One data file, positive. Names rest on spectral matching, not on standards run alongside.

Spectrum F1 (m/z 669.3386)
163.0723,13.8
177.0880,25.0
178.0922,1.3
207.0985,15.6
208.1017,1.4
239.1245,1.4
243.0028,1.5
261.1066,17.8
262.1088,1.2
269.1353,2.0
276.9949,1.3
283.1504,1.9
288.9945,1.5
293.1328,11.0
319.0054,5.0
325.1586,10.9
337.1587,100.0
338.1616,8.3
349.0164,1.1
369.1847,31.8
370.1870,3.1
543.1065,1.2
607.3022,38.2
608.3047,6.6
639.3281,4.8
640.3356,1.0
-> Not annotated. Retention 5.0 min.

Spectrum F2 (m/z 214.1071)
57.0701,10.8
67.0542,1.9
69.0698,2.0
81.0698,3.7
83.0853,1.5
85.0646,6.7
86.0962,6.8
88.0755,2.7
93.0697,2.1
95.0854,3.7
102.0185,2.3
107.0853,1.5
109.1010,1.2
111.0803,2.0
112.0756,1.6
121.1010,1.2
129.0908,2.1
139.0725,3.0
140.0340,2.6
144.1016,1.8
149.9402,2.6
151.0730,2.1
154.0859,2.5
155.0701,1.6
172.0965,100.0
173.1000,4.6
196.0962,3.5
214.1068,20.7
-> The ion is C10H16NO4+. Confidence 1.00. Retention 5.0 min.
Annotated peaks: 214.1068 C10H16NO4+ (precursor) | 172.0965 C8H14NO3+ | 86.0962 C5H12N+ | 85.0646 C5H9O+ | 57.0701 C4H9+

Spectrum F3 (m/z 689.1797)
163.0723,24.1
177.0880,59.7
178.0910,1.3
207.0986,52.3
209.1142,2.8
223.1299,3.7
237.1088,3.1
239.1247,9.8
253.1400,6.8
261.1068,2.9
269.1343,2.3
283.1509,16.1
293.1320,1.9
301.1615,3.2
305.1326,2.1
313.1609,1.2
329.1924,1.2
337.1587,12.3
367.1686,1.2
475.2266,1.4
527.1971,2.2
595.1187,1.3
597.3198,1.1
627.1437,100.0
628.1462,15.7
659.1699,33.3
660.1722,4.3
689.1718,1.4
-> No confident match or formula. Retention 5.0 min.

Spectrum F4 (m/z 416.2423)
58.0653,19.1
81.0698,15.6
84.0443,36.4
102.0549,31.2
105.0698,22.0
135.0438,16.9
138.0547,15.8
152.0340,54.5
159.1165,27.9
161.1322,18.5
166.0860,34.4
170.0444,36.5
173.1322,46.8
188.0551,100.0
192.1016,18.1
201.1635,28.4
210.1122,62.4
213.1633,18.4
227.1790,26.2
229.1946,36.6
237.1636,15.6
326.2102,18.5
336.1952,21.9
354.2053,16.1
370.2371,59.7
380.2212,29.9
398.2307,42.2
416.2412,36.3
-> Ion C24H34NO5+, likely [M+H]+ of C24H33NO5; structure open. Confidence 0.99. Retention 5.1 min.
Annotated peaks: 416.2412 C24H34NO5+ (precursor) | 380.2212 C24H30NO3+ | 370.2371 C23H32NO3+ | 354.2053 C22H28NO3+ | 336.1952 C22H26NO2+ | 326.2102 C21H28NO2+ | 237.1636 C18H21+ | 229.1946 C17H25+ | 227.1790 C17H23+ | 213.1633 C16H21+ | 210.1122 C11H16NO3+ | 201.1635 C15H21+ | 192.1016 C11H14NO2+ | 188.0551 C7H10NO5+ | 173.1322 C13H17+ | 170.0444 C7H8NO4+ | 166.0860 C9H12NO2+ | 161.1322 C12H17+ | 159.1165 C12H15+ | 152.0340 C7H6NO3+ | 138.0547 C7H8NO2+ | 135.0438 C8H7O2+ | 105.0698 C8H9+ | 102.0549 C4H8NO2+ | 84.0443 C4H6NO+ | 81.0698 C6H9+ | 58.0653 C3H8N+

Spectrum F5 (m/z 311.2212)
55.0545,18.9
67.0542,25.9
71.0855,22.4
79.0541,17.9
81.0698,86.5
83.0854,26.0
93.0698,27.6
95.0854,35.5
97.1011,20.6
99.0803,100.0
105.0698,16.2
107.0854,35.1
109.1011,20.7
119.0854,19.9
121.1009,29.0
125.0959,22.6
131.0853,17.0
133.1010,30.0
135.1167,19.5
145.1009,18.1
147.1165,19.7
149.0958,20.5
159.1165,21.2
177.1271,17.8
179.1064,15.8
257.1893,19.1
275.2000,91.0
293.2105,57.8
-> The ion is C18H31O4+. Confidence 1.00. Retention 5.1 min.
Annotated peaks: 293.2105 C18H29O3+ | 275.2000 C18H27O2+ | 257.1893 C18H25O+ | 179.1064 C11H15O2+ | 177.1271 C12H17O+ | 159.1165 C12H15+ | 149.0958 C10H13O+ | 147.1165 C11H15+ | 145.1009 C11H13+ | 135.1167 C10H15+ | 133.1010 C10H13+ | 131.0853 C10H11+ | 125.0959 C8H13O+ | 121.1009 C9H13+ | 119.0854 C9H11+ | 109.1011 C8H13+ | 107.0854 C8H11+ | 105.0698 C8H9+ | 99.0803 C6H11O+ | 97.1011 C7H13+ | 95.0854 C7H11+ | 93.0698 C7H9+ | 83.0854 C6H11+ | 81.0698 C6H9+ | 79.0541 C6H7+ | 71.0855 C5H11+ | 67.0542 C5H7+ | 55.0545 C4H7+

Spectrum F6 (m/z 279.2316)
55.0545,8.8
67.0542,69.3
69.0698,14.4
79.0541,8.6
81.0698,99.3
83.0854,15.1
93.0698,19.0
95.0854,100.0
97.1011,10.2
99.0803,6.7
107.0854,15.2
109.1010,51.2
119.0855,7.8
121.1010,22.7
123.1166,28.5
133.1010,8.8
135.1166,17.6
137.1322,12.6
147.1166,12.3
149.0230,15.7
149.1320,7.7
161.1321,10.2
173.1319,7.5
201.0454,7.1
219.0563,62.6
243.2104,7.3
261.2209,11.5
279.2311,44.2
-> The ion is C18H31O2+. Confidence 1.00. Retention 5.1 min.
Annotated peaks: 279.2311 C18H31O2+ (precursor) | 261.2209 C18H29O+ | 243.2104 C18H27+ | 161.1321 C12H17+ | 149.1320 C11H17+ | 147.1166 C11H15+ | 137.1322 C10H17+ | 135.1166 C10H15+ | 133.1010 C10H13+ | 123.1166 C9H15+ | 121.1010 C9H13+ | 119.0855 C9H11+ | 109.1010 C8H13+ | 107.0854 C8H11+ | 99.0803 C6H11O+ | 97.1011 C7H13+ | 95.0854 C7H11+ | 93.0698 C7H9+ | 83.0854 C6H11+ | 81.0698 C6H9+ | 79.0541 C6H7+ | 69.0698 C5H9+ | 67.0542 C5H7+ | 55.0545 C4H7+

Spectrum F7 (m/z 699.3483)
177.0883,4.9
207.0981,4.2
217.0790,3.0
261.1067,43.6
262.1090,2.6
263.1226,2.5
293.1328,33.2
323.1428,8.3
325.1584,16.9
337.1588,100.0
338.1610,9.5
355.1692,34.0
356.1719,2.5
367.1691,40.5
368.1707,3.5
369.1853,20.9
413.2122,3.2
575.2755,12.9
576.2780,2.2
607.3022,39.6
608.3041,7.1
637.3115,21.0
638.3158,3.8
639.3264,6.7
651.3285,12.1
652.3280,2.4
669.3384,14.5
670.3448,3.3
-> No confident match or formula. Retention 5.1 min.

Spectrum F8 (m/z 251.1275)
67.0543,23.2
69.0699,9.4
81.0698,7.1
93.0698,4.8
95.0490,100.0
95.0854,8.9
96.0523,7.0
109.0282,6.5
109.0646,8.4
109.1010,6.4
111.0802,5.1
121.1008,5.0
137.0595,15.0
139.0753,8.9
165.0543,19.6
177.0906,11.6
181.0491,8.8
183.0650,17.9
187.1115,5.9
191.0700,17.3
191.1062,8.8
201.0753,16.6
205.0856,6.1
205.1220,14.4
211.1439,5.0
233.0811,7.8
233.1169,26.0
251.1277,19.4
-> Ion C14H19O4+, likely [M+H]+ of C14H18O4; structure open. Confidence 0.97. Retention 5.1 min.
Annotated peaks: 251.1277 C14H19O4+ (precursor) | 233.1169 C14H17O3+ | 205.1220 C13H17O2+ | 205.0856 C12H13O3+ | 191.1062 C12H15O2+ | 191.0700 C11H11O3+ | 187.1115 C13H15O+ | 183.0650 C9H11O4+ | 181.0491 C9H9O4+ | 177.0906 C11H13O2+ | 165.0543 C9H9O3+ | 139.0753 C8H11O2+ | 137.0595 C8H9O2+ | 121.1008 C9H13+ | 111.0802 C7H11O+ | 109.1010 C8H13+ | 109.0646 C7H9O+ | 109.0282 C6H5O2+ | 95.0854 C7H11+ | 95.0490 C6H7O+ | 93.0698 C7H9+ | 81.0698 C6H9+ | 69.0699 C5H9+ | 67.0543 C5H7+
Structure candidates for C14H18O4 [M+H]+, most likely first: 0.15 CC=CC=CC(=O)CCC1(C)OC(O)=C(C)C1=O | 0.03 CC=CC=CC(=O)C1CC(C)(O)C(O)=C(C)C1=O (in silico) | 0.82 not listed

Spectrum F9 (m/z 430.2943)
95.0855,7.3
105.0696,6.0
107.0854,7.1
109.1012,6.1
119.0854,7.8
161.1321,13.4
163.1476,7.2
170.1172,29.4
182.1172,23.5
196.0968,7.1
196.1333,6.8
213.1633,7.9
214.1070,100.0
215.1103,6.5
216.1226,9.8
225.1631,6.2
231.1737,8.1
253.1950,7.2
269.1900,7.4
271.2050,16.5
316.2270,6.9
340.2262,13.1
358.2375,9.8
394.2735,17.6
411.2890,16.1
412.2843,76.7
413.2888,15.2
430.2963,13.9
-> Level 3: C26H39NO4 | [M+H]+ | CCC(C)c1c(O)c(C(=O)C2C3C(C)CC(C)CC3C=CC2C2(C)OC2C)c(O)n1C or isomer. Retention 5.1 min.
Annotated peaks: 430.2963 C26H40NO4+ (precursor) | 412.2843 C26H38NO3+ | 394.2735 C26H36NO2+ | 358.2375 C22H32NO3+ | 340.2262 C22H30NO2+ | 316.2270 C20H30NO2+ | 231.1737 C16H23O+ | 225.1631 C17H21+ | 214.1070 C10H16NO4+ | 213.1633 C16H21+ | 196.1333 C11H18NO2+ | 196.0968 C10H14NO3+ | 182.1172 C10H16NO2+ | 170.1172 C9H16NO2+ | 163.1476 C12H19+ | 161.1321 C12H17+ | 119.0854 C9H11+ | 109.1012 C8H13+ | 107.0854 C8H11+ | 105.0696 C8H9+ | 95.0855 C7H11+

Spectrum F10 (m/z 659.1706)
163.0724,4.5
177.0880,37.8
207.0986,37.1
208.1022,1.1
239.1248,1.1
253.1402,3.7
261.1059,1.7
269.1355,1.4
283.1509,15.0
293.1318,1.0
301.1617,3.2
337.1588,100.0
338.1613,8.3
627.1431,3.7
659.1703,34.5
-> Unassigned. Retention 5.1 min.

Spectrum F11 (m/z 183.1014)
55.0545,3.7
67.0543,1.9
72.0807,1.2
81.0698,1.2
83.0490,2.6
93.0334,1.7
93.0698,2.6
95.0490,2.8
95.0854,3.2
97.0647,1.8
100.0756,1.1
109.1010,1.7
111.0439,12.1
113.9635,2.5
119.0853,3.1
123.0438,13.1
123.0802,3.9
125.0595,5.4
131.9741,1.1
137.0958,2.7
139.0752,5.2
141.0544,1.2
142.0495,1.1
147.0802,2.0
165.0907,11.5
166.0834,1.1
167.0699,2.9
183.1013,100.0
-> The ion is C10H15O3+. Confidence 1.00. Retention 5.2 min.
Annotated peaks: 183.1013 C10H15O3+ (precursor) | 167.0699 C9H11O3+ | 165.0907 C10H13O2+ | 147.0802 C10H11O+ | 141.0544 C7H9O3+ | 139.0752 C8H11O2+ | 137.0958 C9H13O+ | 125.0595 C7H9O2+ | 123.0802 C8H11O+ | 123.0438 C7H7O2+ | 119.0853 C9H11+ | 111.0439 C6H7O2+ | 109.1010 C8H13+ | 97.0647 C6H9O+ | 95.0854 C7H11+ | 95.0490 C6H7O+ | 93.0698 C7H9+ | 93.0334 C6H5O+ | 83.0490 C5H7O+ | 81.0698 C6H9+ | 67.0543 C5H7+ | 55.0545 C4H7+

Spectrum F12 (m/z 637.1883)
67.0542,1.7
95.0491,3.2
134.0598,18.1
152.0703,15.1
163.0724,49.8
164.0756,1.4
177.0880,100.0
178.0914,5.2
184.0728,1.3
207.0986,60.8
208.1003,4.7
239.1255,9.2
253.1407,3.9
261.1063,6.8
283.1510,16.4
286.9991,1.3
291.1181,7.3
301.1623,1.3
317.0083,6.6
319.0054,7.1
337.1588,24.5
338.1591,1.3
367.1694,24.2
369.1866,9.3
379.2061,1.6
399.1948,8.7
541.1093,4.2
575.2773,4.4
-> Unassigned. Retention 5.2 min.

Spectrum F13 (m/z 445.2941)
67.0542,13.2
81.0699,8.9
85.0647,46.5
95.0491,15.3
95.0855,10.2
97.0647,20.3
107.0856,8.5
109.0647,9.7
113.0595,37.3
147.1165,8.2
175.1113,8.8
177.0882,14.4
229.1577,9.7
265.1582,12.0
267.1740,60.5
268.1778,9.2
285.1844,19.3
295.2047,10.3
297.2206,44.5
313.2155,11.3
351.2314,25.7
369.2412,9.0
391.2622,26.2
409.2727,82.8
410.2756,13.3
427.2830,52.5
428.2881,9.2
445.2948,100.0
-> The ion is C27H41O5+. Confidence 1.00. Retention 5.2 min.
Annotated peaks: 445.2948 C27H41O5+ (precursor) | 427.2830 C27H39O4+ | 409.2727 C27H37O3+ | 391.2622 C27H35O2+ | 369.2412 C24H33O3+ | 351.2314 C24H31O2+ | 313.2155 C21H29O2+ | 297.2206 C21H29O+ | 295.2047 C21H27O+ | 285.1844 C19H25O2+ | 267.1740 C19H23O+ | 229.1577 C16H21O+ | 175.1113 C12H15O+ | 147.1165 C11H15+ | 113.0595 C6H9O2+ | 109.0647 C7H9O+ | 107.0856 C8H11+ | 97.0647 C6H9O+ | 95.0855 C7H11+ | 95.0491 C6H7O+ | 85.0647 C5H9O+ | 81.0699 C6H9+ | 67.0542 C5H7+

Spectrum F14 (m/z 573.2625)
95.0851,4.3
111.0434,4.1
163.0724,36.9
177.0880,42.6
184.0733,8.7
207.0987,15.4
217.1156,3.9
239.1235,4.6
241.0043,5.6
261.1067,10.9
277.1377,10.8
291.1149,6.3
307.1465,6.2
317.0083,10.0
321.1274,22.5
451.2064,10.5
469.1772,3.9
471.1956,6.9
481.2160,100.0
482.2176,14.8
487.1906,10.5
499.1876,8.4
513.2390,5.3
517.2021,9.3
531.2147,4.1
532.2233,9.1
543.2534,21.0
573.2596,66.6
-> No confident match or formula. Retention 5.2 min.

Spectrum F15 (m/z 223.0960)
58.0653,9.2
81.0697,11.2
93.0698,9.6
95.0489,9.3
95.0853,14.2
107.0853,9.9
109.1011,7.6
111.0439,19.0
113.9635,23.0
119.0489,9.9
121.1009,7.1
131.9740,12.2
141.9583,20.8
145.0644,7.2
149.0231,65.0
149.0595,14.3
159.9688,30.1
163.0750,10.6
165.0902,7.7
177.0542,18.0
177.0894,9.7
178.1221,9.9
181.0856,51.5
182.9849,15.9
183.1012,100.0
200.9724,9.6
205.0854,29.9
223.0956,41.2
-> Ion C12H15O4+, likely [M+H]+ of C12H14O4; structure open. Confidence 0.84. Retention 5.2 min.
Annotated peaks: 223.0956 C12H15O4+ (precursor) | 205.0854 C12H13O3+ | 181.0856 C10H13O3+ | 177.0542 C10H9O3+ | 165.0902 C10H13O2+ | 163.0750 C10H11O2+ | 149.0595 C9H9O2+ | 149.0231 C8H5O3+ | 145.0644 C10H9O+ | 121.1009 C9H13+ | 119.0489 C8H7O+ | 111.0439 C6H7O2+ | 109.1011 C8H13+ | 107.0853 C8H11+ | 95.0853 C7H11+ | 95.0489 C6H7O+ | 93.0698 C7H9+ | 81.0697 C6H9+

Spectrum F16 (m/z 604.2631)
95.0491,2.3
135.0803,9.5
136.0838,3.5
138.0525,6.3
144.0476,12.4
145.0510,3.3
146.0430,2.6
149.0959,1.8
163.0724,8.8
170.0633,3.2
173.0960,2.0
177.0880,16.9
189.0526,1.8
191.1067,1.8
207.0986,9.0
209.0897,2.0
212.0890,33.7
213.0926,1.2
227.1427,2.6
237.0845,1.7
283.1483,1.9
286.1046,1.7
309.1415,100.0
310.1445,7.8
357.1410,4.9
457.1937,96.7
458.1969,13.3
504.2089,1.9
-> Unknown. Retention 5.2 min.

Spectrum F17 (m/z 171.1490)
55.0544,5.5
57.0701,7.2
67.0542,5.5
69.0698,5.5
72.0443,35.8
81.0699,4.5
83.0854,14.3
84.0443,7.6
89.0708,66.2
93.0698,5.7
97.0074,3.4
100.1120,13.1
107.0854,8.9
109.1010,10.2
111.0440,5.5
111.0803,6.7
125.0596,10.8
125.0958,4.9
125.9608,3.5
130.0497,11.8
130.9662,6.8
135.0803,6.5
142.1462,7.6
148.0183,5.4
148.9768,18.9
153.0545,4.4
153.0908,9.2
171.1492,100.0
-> Ion C9H19N2O+, likely [M+H]+ of C9H18N2O; structure open. Confidence 0.90. Retention 5.2 min.
Annotated peaks: 171.1492 C9H19N2O+ (precursor) | 125.0958 C8H13O+ | 111.0803 C7H11O+ | 109.1010 C8H13+ | 107.0854 C8H11+ | 100.1120 C6H14N+ | 93.0698 C7H9+ | 89.0708 C3H9N2O+ | 84.0443 C4H6NO+ | 83.0854 C6H11+ | 81.0699 C6H9+ | 72.0443 C3H6NO+ | 69.0698 C5H9+ | 67.0542 C5H7+ | 57.0701 C4H9+ | 55.0544 C4H7+

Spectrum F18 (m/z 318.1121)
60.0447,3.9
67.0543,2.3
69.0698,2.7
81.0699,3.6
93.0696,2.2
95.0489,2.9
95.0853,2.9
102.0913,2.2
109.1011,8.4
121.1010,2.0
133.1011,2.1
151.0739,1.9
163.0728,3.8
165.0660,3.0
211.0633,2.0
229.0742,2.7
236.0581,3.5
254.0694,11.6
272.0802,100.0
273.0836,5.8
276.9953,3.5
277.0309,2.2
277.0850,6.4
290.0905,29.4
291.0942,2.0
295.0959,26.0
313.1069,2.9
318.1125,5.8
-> No confident match or formula. Retention 5.2 min.

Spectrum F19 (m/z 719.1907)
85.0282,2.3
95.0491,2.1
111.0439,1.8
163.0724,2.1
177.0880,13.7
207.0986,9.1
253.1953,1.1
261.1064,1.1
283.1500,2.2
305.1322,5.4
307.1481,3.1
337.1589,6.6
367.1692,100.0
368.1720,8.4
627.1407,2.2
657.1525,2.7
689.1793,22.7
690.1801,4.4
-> No confident match or formula. Retention 5.2 min.

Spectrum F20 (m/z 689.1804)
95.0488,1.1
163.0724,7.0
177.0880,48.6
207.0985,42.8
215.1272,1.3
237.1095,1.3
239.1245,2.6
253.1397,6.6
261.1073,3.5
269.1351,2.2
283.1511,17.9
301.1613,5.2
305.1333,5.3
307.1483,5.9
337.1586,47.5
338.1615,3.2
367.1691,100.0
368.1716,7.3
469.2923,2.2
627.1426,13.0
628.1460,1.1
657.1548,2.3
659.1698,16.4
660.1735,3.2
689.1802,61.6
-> Unassigned. Retention 5.2 min.

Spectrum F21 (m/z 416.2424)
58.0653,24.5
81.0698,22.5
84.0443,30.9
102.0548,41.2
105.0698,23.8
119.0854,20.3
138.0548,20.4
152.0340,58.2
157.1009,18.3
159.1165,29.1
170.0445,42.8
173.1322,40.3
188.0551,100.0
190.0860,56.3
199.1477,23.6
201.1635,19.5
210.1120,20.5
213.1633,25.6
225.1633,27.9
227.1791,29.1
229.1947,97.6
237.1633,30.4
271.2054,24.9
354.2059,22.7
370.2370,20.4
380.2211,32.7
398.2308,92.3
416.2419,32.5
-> Ion C24H34NO5+, likely [M+H]+ of C24H33NO5; structure open. Confidence 0.79. Retention 5.3 min.
Annotated peaks: 416.2419 C24H34NO5+ (precursor) | 398.2308 C24H32NO4+ | 380.2211 C24H30NO3+ | 370.2370 C23H32NO3+ | 354.2059 C22H28NO3+ | 271.2054 C19H27O+ | 237.1633 C18H21+ | 229.1947 C17H25+ | 227.1791 C17H23+ | 225.1633 C17H21+ | 213.1633 C16H21+ | 210.1120 C11H16NO3+ | 201.1635 C15H21+ | 199.1477 C15H19+ | 190.0860 C11H12NO2+ | 188.0551 C7H10NO5+ | 173.1322 C13H17+ | 170.0445 C7H8NO4+ | 159.1165 C12H15+ | 157.1009 C12H13+ | 152.0340 C7H6NO3+ | 138.0548 C7H8NO2+ | 119.0854 C9H11+ | 105.0698 C8H9+ | 102.0548 C4H8NO2+ | 84.0443 C4H6NO+ | 81.0698 C6H9+ | 58.0653 C3H8N+

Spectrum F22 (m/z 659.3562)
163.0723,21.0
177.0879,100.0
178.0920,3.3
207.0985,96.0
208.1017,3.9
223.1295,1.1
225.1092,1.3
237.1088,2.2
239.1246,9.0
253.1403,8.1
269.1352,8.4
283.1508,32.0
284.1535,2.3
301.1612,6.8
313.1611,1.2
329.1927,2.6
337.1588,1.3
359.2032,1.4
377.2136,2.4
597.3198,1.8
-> No confident match or formula. Retention 5.3 min.

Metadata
Acquired on: Q Exactive
Time: 3 weeks
Extract: ethyl acetate
Run type: medium control
Method: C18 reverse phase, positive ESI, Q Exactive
Material: fungal culture extract
Project: Chemical and Genetic Fungal Diversity
